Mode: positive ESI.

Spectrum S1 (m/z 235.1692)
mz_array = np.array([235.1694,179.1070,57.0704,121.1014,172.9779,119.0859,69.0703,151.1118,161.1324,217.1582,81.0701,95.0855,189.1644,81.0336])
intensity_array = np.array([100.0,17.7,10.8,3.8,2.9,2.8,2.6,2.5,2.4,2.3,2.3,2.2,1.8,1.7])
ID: The ion is C15H23O2+. Retention 5.4 min.
Peaks: 57.0704 = C4H9+ | 69.0703 = C5H9+ | 81.0336 = C5H5O+ | 81.0701 = C6H9+ | 95.0855 = C7H11+ | 119.0859 = C9H11+ | 121.1014 = C9H13+ | 151.1118 = C10H15O+ | 161.1324 = C12H17+ | 179.1070 = C11H15O2+ | 189.1644 = C14H21+ | 217.1582 = C15H21O+ | 235.1694 = C15H23O2+ (precursor)

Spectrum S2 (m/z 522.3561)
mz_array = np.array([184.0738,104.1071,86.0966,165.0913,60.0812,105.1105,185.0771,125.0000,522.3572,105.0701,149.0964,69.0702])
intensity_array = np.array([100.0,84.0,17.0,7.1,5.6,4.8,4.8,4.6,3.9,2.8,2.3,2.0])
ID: LPC 18:1, C26H52NO7P, [M+H]+; lysophosphatidylcholine by its class-specific fragments. Double-bond position and branching are not determined. Retention 5.5 min.
Peaks: 60.0812 = C3H10N+ | 86.0966 = C5H12N+ | 104.1071 = C5H14NO+ | 125.0000 = C2H6O4P+ | 165.0913 = C10H13O2+ | 184.0738 = C5H15NO4P+ | 522.3572 = C26H53NO7P+ (precursor)

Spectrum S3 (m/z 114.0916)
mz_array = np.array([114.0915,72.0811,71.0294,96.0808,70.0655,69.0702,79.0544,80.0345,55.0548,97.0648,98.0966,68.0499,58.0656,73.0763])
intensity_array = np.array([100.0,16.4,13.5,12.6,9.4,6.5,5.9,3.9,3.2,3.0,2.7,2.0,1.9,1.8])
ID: The ion is C6H12NO+. Retention 5.5 min.
Peaks: 55.0548 = C4H7+ | 58.0656 = C3H8N+ | 68.0499 = C4H6N+ | 69.0702 = C5H9+ | 70.0655 = C4H8N+ | 72.0811 = C4H10N+ | 79.0544 = C6H7+ | 96.0808 = C6H10N+ | 97.0648 = C6H9O+ | 114.0915 = C6H12NO+ (precursor)

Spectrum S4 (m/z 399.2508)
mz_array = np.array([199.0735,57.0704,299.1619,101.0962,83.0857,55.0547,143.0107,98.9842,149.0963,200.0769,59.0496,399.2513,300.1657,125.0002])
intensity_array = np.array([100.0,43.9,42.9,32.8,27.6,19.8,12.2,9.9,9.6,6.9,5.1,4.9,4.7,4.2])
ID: C18H39O7P, seen as [M+H]+; assigned to Tri(butoxyethyl)phosphate, CCCCOCCOP(=O)(OCCOCCCC)OCCOCCCC. Likely class: Organic phosphoric acids and derivatives. Retention 5.6 min.
Peaks: 55.0547 = C4H7+ | 57.0704 = C4H9+ | 59.0496 = C3H7O+ | 83.0857 = C6H11+ | 98.9842 = H4O4P+ | 101.0962 = C6H13O+ | 125.0002 = C2H6O4P+ | 143.0107 = C2H8O5P+ | 149.0963 = C10H13O+ | 199.0735 = C6H16O5P+ | 299.1619 = C12H28O6P+ | 399.2513 = C18H40O7P+ (precursor)
Candidates for C18H39O7P [M+H]+, with the chance of each: 0.96 Tri(butoxyethyl)phosphate, CCCCOCCOP(=O)(OCCOCCCC)OCCOCCCC | 0.04 other

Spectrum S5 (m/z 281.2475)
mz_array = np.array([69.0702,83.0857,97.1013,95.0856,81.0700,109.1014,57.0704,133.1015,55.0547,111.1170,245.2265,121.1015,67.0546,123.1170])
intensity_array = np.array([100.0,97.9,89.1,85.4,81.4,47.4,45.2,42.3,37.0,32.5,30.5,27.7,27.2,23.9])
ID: The ion is C18H33O2+. Likely class: Fatty Acyls. Retention 5.6 min.
Peaks: 55.0547 = C4H7+ | 57.0704 = C4H9+ | 67.0546 = C5H7+ | 69.0702 = C5H9+ | 81.0700 = C6H9+ | 83.0857 = C6H11+ | 95.0856 = C7H11+ | 97.1013 = C7H13+ | 109.1014 = C8H13+ | 111.1170 = C8H15+ | 121.1015 = C9H13+ | 123.1170 = C9H15+ | 133.1015 = C10H13+ | 245.2265 = C18H29+

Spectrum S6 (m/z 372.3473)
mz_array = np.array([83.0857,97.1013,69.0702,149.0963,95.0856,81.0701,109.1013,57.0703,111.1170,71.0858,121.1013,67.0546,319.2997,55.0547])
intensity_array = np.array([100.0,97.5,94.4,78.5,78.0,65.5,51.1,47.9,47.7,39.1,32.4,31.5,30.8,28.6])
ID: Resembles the [M+H]+ spectrum of FA 22:1 amide (m/z 338.3417); the precursor differs by +H2O2. So [M+H]+ of C22H45NO3. The link is tentative. Retention 5.6 min.
Peaks: 55.0547 = C4H7+ | 57.0703 = C4H9+ | 67.0546 = C5H7+ | 69.0702 = C5H9+ | 71.0858 = C5H11+ | 81.0701 = C6H9+ | 83.0857 = C6H11+ | 95.0856 = C7H11+ | 97.1013 = C7H13+ | 109.1013 = C8H13+ | 111.1170 = C8H15+ | 121.1013 = C9H13+

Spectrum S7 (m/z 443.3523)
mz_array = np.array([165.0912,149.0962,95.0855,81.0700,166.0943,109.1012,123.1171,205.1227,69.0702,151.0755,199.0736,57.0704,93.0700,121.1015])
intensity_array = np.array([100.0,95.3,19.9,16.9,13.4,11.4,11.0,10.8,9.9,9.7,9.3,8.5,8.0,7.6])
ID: The ion is C29H47O3+. Likely class: Prenol lipids. Retention 5.6 min.
Peaks: 57.0704 = C4H9+ | 69.0702 = C5H9+ | 81.0700 = C6H9+ | 93.0700 = C7H9+ | 95.0855 = C7H11+ | 109.1012 = C8H13+ | 121.1015 = C9H13+ | 123.1171 = C9H15+ | 149.0962 = C10H13O+ | 151.0755 = C9H11O2+ | 165.0912 = C10H13O2+ | 205.1227 = C13H17O2+
Candidates, with the chance of each: 0.14 13'-carboxy-alpha-tocopherol, Cc1c(C)c2c(c(C)c1O)CCC(C)(CCCC(C)CCCC(C)CCCC(C)C(=O)O)O2 as [M+H-H2O]+ | 0.13 CC(C)=CCCC(C)=CCCC(C)=CCCC(C)(O)CCc1c(C)c(O)c(C)c(C)c1O as [M+H]+ | 0.73 other

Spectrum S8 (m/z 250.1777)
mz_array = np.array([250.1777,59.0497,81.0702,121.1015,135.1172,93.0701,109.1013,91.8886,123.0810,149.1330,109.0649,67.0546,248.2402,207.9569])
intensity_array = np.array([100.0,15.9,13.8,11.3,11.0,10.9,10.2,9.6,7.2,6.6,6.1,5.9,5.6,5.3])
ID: The ion is C13H25NNaO2+. Another ion of the same compound would help confirm this. Retention 5.7 min.
Peaks: 59.0497 = C3H7O+ | 67.0546 = C5H7+ | 81.0702 = C6H9+ | 93.0701 = C7H9+ | 109.0649 = C7H9O+ | 109.1013 = C8H13+ | 121.1015 = C9H13+ | 123.0810 = C8H11O+ | 135.1172 = C10H15+ | 149.1330 = C11H17+ | 250.1777 = C13H25NNaO2+ (precursor)

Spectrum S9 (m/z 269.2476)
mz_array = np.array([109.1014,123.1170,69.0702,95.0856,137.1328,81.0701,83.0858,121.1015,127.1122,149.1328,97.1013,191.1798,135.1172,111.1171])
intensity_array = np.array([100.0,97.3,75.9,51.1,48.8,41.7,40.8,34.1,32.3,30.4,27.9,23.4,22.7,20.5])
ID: The ion is C17H33O2+. Retention 5.7 min.
Peaks: 69.0702 = C5H9+ | 81.0701 = C6H9+ | 83.0858 = C6H11+ | 95.0856 = C7H11+ | 97.1013 = C7H13+ | 109.1014 = C8H13+ | 111.1171 = C8H15+ | 121.1015 = C9H13+ | 123.1170 = C9H15+ | 127.1122 = C8H15O+ | 135.1172 = C10H15+ | 137.1328 = C10H17+ | 191.1798 = C14H23+

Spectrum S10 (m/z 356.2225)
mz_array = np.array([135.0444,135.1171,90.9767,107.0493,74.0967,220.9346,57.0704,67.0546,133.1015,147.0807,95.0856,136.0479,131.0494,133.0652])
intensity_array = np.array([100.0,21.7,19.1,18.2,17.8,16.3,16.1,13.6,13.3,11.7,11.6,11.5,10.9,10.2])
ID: The ion is C22H30NO3+. Likely class: Benzodioxoles. Retention 5.7 min.
Peaks: 57.0704 = C4H9+ | 67.0546 = C5H7+ | 74.0967 = C4H12N+ | 95.0856 = C7H11+ | 107.0493 = C7H7O+ | 131.0494 = C9H7O+ | 133.0652 = C9H9O+ | 133.1015 = C10H13+ | 135.0444 = C8H7O2+ | 135.1171 = C10H15+ | 147.0807 = C10H11O+

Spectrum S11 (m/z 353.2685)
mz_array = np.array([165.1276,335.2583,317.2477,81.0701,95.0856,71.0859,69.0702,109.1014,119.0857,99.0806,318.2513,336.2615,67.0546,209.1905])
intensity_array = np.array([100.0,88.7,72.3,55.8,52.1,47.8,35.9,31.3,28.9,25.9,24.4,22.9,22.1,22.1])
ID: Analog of FA 18:2;O; mass difference +56.0262, +C3H4O. Ion C21H37O4+, neutral C21H36O4. Treat the relationship as a lead only. Retention 5.7 min.
Peaks: 67.0546 = C5H7+ | 69.0702 = C5H9+ | 71.0859 = C5H11+ | 81.0701 = C6H9+ | 95.0856 = C7H11+ | 99.0806 = C6H11O+ | 109.1014 = C8H13+ | 119.0857 = C9H11+ | 165.1276 = C11H17O+ | 317.2477 = C21H33O2+ | 335.2583 = C21H35O3+

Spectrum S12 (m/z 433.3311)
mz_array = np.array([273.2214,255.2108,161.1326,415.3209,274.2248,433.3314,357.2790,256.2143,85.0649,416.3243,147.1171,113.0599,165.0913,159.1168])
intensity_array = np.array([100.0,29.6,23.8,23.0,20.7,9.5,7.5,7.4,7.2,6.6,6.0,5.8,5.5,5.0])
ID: Ion C27H45O4+, likely [M+H]+ of C27H44O4; structure open. Retention 5.7 min.
Peaks: 85.0649 = C5H9O+ | 113.0599 = C6H9O2+ | 147.1171 = C11H15+ | 159.1168 = C12H15+ | 161.1326 = C12H17+ | 165.0913 = C10H13O2+ | 255.2108 = C19H27+ | 273.2214 = C19H29O+ | 357.2790 = C24H37O2+ | 415.3209 = C27H43O3+ | 433.3314 = C27H45O4+ (precursor)

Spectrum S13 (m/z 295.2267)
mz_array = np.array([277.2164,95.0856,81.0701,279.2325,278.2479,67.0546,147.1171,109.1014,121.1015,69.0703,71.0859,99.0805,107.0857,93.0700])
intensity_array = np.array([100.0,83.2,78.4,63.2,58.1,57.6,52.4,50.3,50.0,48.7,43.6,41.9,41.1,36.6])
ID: The ion is C18H31O3+. Retention 5.7 min.
Peaks: 67.0546 = C5H7+ | 69.0703 = C5H9+ | 71.0859 = C5H11+ | 81.0701 = C6H9+ | 93.0700 = C7H9+ | 95.0856 = C7H11+ | 99.0805 = C6H11O+ | 107.0857 = C8H11+ | 109.1014 = C8H13+ | 121.1015 = C9H13+ | 147.1171 = C11H15+ | 277.2164 = C18H29O2+

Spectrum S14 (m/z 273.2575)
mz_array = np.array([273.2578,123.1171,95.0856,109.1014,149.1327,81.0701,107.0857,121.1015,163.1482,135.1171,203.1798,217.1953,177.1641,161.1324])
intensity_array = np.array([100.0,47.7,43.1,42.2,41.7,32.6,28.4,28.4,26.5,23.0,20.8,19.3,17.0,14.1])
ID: The ion is C20H33+. Retention 5.8 min.
Peaks: 81.0701 = C6H9+ | 95.0856 = C7H11+ | 107.0857 = C8H11+ | 109.1014 = C8H13+ | 121.1015 = C9H13+ | 123.1171 = C9H15+ | 135.1171 = C10H15+ | 149.1327 = C11H17+ | 161.1324 = C12H17+ | 163.1482 = C12H19+ | 177.1641 = C13H21+ | 203.1798 = C15H23+ | 217.1953 = C16H25+ | 273.2578 = C20H33+ (precursor)

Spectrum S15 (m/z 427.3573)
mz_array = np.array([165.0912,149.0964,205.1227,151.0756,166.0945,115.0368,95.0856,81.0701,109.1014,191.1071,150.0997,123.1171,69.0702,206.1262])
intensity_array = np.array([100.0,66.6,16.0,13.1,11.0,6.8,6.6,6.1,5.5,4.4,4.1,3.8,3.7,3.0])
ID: The ion is C29H47O2+. Likely class: Prenol lipids. Retention 5.9 min.
Peaks: 81.0701 = C6H9+ | 95.0856 = C7H11+ | 109.1014 = C8H13+ | 149.0964 = C10H13O+ | 151.0756 = C9H11O2+ | 165.0912 = C10H13O2+ | 191.1071 = C12H15O2+ | 205.1227 = C13H17O2+
Candidates for C29H46O2 [M+H]+, with the chance of each: 0.46 CC(C)=CCCC(C)=CCCC(C)CCCC1(C)CCc2c(C)c(O)c(C)c(C)c2O1 | 0.06 CC(C)=CCCC(C)=CCCC(C)=CCCC(C)CCc1c(C)c(O)c(C)c(C)c1O | 0.48 other

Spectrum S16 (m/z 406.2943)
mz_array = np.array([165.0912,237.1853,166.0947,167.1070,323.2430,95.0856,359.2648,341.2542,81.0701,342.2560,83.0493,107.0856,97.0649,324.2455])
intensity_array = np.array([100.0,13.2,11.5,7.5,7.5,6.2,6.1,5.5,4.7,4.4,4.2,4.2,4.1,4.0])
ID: Ion C24H40NO4+, likely [M+NH4]+ of C24H36O4; structure open. Retention 5.9 min.
Peaks: 81.0701 = C6H9+ | 83.0493 = C5H7O+ | 95.0856 = C7H11+ | 97.0649 = C6H9O+ | 107.0856 = C8H11+ | 165.0912 = C10H13O2+ | 167.1070 = C10H15O2+ | 237.1853 = C15H25O2+

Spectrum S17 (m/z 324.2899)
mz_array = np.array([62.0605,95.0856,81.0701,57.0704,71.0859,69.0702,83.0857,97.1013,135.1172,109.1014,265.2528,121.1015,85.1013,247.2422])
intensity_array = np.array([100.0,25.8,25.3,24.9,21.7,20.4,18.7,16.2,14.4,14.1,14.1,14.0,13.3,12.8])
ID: Fragments are those of a N-acylethanolamine. Mass fits NAE 18:2, C20H37NO2, as [M+H]+. Retention 5.9 min.
Peaks: 57.0704 = C4H9+ | 62.0605 = C2H8NO+ | 69.0702 = C5H9+ | 71.0859 = C5H11+ | 81.0701 = C6H9+ | 83.0857 = C6H11+ | 85.1013 = C6H13+ | 95.0856 = C7H11+ | 97.1013 = C7H13+ | 109.1014 = C8H13+ | 121.1015 = C9H13+ | 135.1172 = C10H15+ | 247.2422 = C18H31+ | 265.2528 = C18H33O+

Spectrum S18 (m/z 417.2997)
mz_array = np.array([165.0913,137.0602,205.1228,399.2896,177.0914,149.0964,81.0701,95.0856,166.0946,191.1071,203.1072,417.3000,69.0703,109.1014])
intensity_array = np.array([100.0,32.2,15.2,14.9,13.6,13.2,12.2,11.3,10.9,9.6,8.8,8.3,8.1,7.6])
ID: Tentative composition C26H41O4+. Retention 5.9 min.
Peaks: 69.0703 = C5H9+ | 81.0701 = C6H9+ | 95.0856 = C7H11+ | 109.1014 = C8H13+ | 137.0602 = C8H9O2+ | 149.0964 = C10H13O+ | 165.0913 = C10H13O2+ | 177.0914 = C11H13O2+ | 191.1071 = C12H15O2+ | 203.1072 = C13H15O2+ | 205.1228 = C13H17O2+ | 399.2896 = C26H39O3+ | 417.3000 = C26H41O4+ (precursor)

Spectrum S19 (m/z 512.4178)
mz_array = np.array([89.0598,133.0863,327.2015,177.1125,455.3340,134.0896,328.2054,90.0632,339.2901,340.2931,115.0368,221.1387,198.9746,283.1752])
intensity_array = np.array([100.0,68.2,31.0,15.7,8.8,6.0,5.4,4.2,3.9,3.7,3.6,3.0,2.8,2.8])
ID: Ion C26H58NO8+, likely [M+NH4]+ of C26H54O8; structure open. Likely class: Organooxygen compounds. Retention 5.9 min.
Peaks: 89.0598 = C4H9O2+ | 133.0863 = C6H13O3+ | 177.1125 = C8H17O4+ | 327.2015 = C14H31O8+
Candidates for C26H54O8 [M+NH4]+, with the chance of each: 0.30 Dodecylheptaglycol, CCCCCCCCCCCCOCCOCCOCCOCCOCCOCCOCCO | 0.05 CCCCCCCCCCC(C)OCCOCCOCCOCCOCCOCCOCCO (in silico) | 0.65 other

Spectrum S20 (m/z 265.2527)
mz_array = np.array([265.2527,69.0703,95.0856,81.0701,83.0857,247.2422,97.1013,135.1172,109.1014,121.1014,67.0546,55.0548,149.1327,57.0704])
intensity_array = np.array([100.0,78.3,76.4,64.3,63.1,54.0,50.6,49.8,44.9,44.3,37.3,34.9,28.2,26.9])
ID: The ion is C18H33O+. Likely class: Fatty Acyls. Retention 5.9 min.
Peaks: 55.0548 = C4H7+ | 57.0704 = C4H9+ | 67.0546 = C5H7+ | 69.0703 = C5H9+ | 81.0701 = C6H9+ | 83.0857 = C6H11+ | 95.0856 = C7H11+ | 97.1013 = C7H13+ | 109.1014 = C8H13+ | 121.1014 = C9H13+ | 135.1172 = C10H15+ | 149.1327 = C11H17+ | 247.2422 = C18H31+ | 265.2527 = C18H33O+ (precursor)

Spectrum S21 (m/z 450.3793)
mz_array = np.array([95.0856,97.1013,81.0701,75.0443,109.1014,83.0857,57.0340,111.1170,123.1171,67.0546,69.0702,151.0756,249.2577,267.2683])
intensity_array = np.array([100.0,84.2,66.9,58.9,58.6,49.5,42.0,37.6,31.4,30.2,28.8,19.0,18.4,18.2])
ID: Ion C24H52NO6+, likely [M+NH4]+ of C24H48O6; structure open. Likely class: Fatty Acyls. Retention 6.0 min.
Peaks: 57.0340 = C3H5O+ | 67.0546 = C5H7+ | 69.0702 = C5H9+ | 75.0443 = C3H7O2+ | 81.0701 = C6H9+ | 83.0857 = C6H11+ | 95.0856 = C7H11+ | 97.1013 = C7H13+ | 109.1014 = C8H13+ | 111.1170 = C8H15+ | 123.1171 = C9H15+ | 151.0756 = C9H11O2+

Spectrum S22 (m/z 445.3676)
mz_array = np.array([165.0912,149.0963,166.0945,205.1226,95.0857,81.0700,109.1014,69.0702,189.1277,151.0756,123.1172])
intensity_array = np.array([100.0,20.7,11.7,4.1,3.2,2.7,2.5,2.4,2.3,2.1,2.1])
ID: The ion is C29H49O3+. Likely class: Prenol lipids. Retention 6.0 min.
Peaks: 149.0963 = C10H13O+ | 165.0912 = C10H13O2+ | 205.1226 = C13H17O2+

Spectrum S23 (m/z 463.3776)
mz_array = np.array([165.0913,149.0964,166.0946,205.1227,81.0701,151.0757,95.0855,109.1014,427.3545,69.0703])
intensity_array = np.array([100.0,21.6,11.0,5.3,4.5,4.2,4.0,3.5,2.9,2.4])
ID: The ion is C29H51O4+. Likely class: Prenol lipids. Retention 6.0 min.
Peaks: 81.0701 = C6H9+ | 95.0855 = C7H11+ | 149.0964 = C10H13O+ | 151.0757 = C9H11O2+ | 165.0913 = C10H13O2+ | 205.1227 = C13H17O2+

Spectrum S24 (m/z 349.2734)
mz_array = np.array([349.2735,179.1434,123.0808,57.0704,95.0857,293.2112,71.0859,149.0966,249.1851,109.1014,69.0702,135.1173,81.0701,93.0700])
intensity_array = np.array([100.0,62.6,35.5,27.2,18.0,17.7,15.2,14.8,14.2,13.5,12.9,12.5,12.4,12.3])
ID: The ion is C22H37O3+. Retention 6.0 min.
Peaks: 57.0704 = C4H9+ | 69.0702 = C5H9+ | 71.0859 = C5H11+ | 81.0701 = C6H9+ | 93.0700 = C7H9+ | 95.0857 = C7H11+ | 109.1014 = C8H13+ | 123.0808 = C8H11O+ | 135.1173 = C10H15+ | 149.0966 = C10H13O+ | 179.1434 = C12H19O+ | 249.1851 = C16H25O2+ | 293.2112 = C18H29O3+ | 349.2735 = C22H37O3+ (precursor)

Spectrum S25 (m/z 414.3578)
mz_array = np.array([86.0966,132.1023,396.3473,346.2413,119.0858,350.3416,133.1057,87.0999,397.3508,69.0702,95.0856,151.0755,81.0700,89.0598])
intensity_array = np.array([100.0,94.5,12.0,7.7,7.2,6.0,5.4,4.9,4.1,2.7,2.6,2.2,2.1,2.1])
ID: Level 3: related to the [M+H]+ ion of 3-hydroxyhexadecanoyl leucine, CCCCCCCCCCCCCC(O)CC(=O)NC(CC(C)C)C(=O)O, with +C2H4 (+28.0313 Da). Formula C24H47NO4, [M+H]+. Probably C2H4 more (chain two carbons longer, or two methyls); the site is not known. The formula is firmer than the structure. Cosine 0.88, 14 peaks. Retention 6.0 min.
Peaks: 69.0702 = C5H9+ | 81.0700 = C6H9+ | 86.0966 = C5H12N+ | 95.0856 = C7H11+ | 132.1023 = C6H14NO2+ | 350.3416 = C23H44NO+ | 396.3473 = C24H46NO3+

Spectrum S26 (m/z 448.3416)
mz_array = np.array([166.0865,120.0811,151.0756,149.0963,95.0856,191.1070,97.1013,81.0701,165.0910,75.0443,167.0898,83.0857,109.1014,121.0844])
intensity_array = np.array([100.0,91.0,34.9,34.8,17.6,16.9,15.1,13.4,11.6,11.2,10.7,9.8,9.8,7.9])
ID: The ion is C27H46NO4+. Likely class: Carboxylic acids and derivatives. Retention 6.0 min.
Peaks: 75.0443 = C3H7O2+ | 81.0701 = C6H9+ | 83.0857 = C6H11+ | 95.0856 = C7H11+ | 97.1013 = C7H13+ | 109.1014 = C8H13+ | 120.0811 = C8H10N+ | 149.0963 = C10H13O+ | 151.0756 = C9H11O2+ | 165.0910 = C10H13O2+ | 166.0865 = C9H12NO2+ | 191.1070 = C12H15O2+

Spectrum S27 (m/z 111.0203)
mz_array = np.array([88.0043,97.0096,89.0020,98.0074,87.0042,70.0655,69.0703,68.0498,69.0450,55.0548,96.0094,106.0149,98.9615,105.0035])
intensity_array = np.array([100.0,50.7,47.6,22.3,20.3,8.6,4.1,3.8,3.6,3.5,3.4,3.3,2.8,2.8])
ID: No confident match or formula. Retention 6.1 min.

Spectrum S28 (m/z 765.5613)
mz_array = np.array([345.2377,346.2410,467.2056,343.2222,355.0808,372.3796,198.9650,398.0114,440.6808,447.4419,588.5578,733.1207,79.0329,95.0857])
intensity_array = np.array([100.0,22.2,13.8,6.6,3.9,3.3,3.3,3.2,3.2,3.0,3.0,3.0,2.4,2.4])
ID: Not annotated. Retention 6.1 min.

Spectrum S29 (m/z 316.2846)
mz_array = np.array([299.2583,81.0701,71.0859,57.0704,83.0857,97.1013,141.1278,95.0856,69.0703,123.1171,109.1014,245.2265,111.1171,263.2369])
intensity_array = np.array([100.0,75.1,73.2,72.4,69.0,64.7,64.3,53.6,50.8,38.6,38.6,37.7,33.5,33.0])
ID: The ion is C18H38NO3+. Likely class: Fatty Acyls. Retention 6.1 min.
Peaks: 57.0704 = C4H9+ | 69.0703 = C5H9+ | 71.0859 = C5H11+ | 81.0701 = C6H9+ | 83.0857 = C6H11+ | 95.0856 = C7H11+ | 97.1013 = C7H13+ | 109.1014 = C8H13+ | 111.1171 = C8H15+ | 123.1171 = C9H15+ | 141.1278 = C9H17O+ | 245.2265 = C18H29+ | 263.2369 = C18H31O+ | 299.2583 = C18H35O3+

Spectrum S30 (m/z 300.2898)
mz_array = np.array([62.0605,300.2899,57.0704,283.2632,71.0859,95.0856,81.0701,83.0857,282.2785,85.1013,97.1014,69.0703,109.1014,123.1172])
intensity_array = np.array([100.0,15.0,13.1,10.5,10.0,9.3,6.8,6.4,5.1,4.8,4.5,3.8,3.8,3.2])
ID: Neutral formula C18H37NO2 ([M+H]+); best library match Palmitoylethanolamide, SMILES C(CCCCCCC)CCCCCCCC(=O)NCCO. Shorthand NAE 16:0. Chain isomers are possible. Class: Carboximidic acids and derivatives. Retention 6.2 min.
Peaks: 57.0704 = C4H9+ | 62.0605 = C2H8NO+ | 69.0703 = C5H9+ | 71.0859 = C5H11+ | 81.0701 = C6H9+ | 83.0857 = C6H11+ | 85.1013 = C6H13+ | 95.0856 = C7H11+ | 97.1014 = C7H13+ | 109.1014 = C8H13+ | 123.1172 = C9H15+ | 283.2632 = C18H35O2+ | 300.2899 = C18H38NO2+ (precursor)
